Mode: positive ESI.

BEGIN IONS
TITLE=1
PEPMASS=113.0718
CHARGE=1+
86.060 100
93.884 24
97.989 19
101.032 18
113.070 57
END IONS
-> Ion C5H9N2O+, likely [M+H]+ of C5H8N2O; structure open. Confidence 0.93. Observed at 55 s.
Fragment ions: m/z 86.060 C4H8NO+ (loss of HCN); m/z 113.070 C5H9N2O+ (precursor)

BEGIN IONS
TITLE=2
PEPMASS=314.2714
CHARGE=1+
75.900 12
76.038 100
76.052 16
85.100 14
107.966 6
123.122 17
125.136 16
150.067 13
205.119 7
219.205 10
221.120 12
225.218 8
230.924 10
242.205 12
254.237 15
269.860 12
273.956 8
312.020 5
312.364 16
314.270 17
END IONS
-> [M+H]+ of C18H35NO3: N-palmitoylglycine, CCCCCCCCCCCCCCCC(=O)NCC(=O)O, or an isomer much like it. Likely class: Carboxylic acids and derivatives. Confidence 0.95. Observed at 412 s.
Fragment ions: m/z 76.038 C2H6NO2+; m/z 85.100 C6H13+; m/z 314.270 C18H36NO3+ (precursor)
Ranked candidates for C18H35NO3 [M+H]+: N-palmitoylglycine, CCCCCCCCCCCCCCCC(=O)NCC(=O)O: 0.44; other: 0.56

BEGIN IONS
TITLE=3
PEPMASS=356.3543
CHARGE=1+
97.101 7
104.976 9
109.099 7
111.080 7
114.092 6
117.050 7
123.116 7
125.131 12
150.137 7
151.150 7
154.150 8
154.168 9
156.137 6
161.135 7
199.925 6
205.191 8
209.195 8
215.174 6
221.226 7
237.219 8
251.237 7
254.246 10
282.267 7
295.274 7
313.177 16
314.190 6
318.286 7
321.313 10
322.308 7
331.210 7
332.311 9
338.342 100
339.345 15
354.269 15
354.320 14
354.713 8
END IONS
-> The ion is C22H46NO2+. Confidence 0.99. Observed at 436 s.
Fragment ions: m/z 97.101 C7H13+; m/z 111.080 C7H11O+; m/z 114.092 C6H12NO+; m/z 123.116 C9H15+; m/z 156.137 C9H18NO+; m/z 321.313 C22H41O+ (loss of H2O + NH3); m/z 322.308 C21H40NO+ (loss of CH6O); m/z 338.342 C22H44NO+ (loss of H2O)

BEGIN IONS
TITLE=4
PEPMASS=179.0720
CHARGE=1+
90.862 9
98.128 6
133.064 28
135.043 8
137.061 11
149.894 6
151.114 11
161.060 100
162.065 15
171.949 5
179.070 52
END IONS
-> Ion C10H11O3+, likely [M+H]+ of C10H10O3; structure open. Confidence 0.99. Observed at 441 s.
Fragment ions: m/z 133.064 C9H9O+ (loss of CH2O2); m/z 161.060 C10H9O2+ (loss of H2O); m/z 179.070 C10H11O3+ (precursor)
Ranked candidates for C10H10O3 [M+H]+: 2-Methoxycinnamic acid, COc1ccccc1C=CC(=O)O: 0.13; 4-Methoxycinnamic acid, COc1ccc(C=CC(=O)O)cc1: 0.04; other: 0.83

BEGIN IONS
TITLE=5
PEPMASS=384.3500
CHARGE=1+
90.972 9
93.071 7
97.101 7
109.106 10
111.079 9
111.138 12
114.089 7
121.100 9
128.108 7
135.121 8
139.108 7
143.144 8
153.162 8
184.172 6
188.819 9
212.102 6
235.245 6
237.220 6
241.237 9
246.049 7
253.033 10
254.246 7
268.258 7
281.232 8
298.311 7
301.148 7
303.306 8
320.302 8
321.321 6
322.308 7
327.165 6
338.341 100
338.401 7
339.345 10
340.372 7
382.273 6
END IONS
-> The ion is C23H46NO3+. Confidence 0.98. Observed at 442 s.
Fragment ions: m/z 93.071 C7H9+; m/z 97.101 C7H13+; m/z 121.100 C9H13+; m/z 128.108 C7H14NO+; m/z 143.144 C9H19O+; m/z 237.220 C16H29O+; m/z 254.246 C16H32NO+; m/z 298.311 C19H40NO+ (loss of C4H6O2); m/z 303.306 C22H39+ (loss of CH7NO3); m/z 322.308 C21H40NO+ (loss of C2H6O2); m/z 338.341 C22H44NO+ (loss of CH2O2)

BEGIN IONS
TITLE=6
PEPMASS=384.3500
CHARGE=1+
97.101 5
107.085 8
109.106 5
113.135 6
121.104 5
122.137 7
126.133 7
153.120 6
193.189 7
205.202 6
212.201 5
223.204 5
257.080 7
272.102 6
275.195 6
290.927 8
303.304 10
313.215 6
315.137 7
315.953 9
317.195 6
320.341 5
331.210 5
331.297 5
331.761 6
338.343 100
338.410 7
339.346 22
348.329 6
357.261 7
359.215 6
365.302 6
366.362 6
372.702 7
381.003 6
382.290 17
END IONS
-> The ion is C23H46NO3+. Confidence 0.98. Observed at 467 s.
Fragment ions: m/z 97.101 C7H13+; m/z 107.085 C8H11+; m/z 212.201 C13H26NO+; m/z 223.204 C15H27O+; m/z 303.304 C22H39+ (loss of CH7NO3); m/z 331.297 C23H39O+ (loss of 2 H2O + NH3); m/z 338.343 C22H44NO+ (loss of CH2O2)

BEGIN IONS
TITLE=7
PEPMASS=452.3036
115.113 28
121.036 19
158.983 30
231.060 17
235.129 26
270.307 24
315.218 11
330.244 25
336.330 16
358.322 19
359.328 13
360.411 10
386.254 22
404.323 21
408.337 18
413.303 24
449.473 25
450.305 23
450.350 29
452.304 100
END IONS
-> Unknown. Observed at 478 s.

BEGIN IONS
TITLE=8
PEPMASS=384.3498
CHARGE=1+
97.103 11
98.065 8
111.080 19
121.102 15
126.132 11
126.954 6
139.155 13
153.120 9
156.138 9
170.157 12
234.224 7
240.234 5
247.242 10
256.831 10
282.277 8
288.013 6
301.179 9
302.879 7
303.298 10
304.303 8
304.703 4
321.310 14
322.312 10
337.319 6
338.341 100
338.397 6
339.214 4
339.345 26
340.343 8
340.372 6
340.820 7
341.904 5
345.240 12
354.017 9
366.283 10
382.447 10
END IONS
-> The ion is C23H46NO3+. Confidence 0.98. Observed at 538 s.
Fragment ions: m/z 111.080 C7H11O+; m/z 121.102 C9H13+; m/z 156.138 C9H18NO+; m/z 282.277 C18H36NO+; m/z 322.312 C21H40NO+ (loss of C2H6O2); m/z 338.341 C22H44NO+ (loss of CH2O2)

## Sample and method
Organism: Homo sapiens
Acquired on: maXis
Material: hand skin swab
Method: C18 reverse phase, ESI positive, maXis
Extract: ethanol-water (1:1)
Clinical group: healthy
Dataset: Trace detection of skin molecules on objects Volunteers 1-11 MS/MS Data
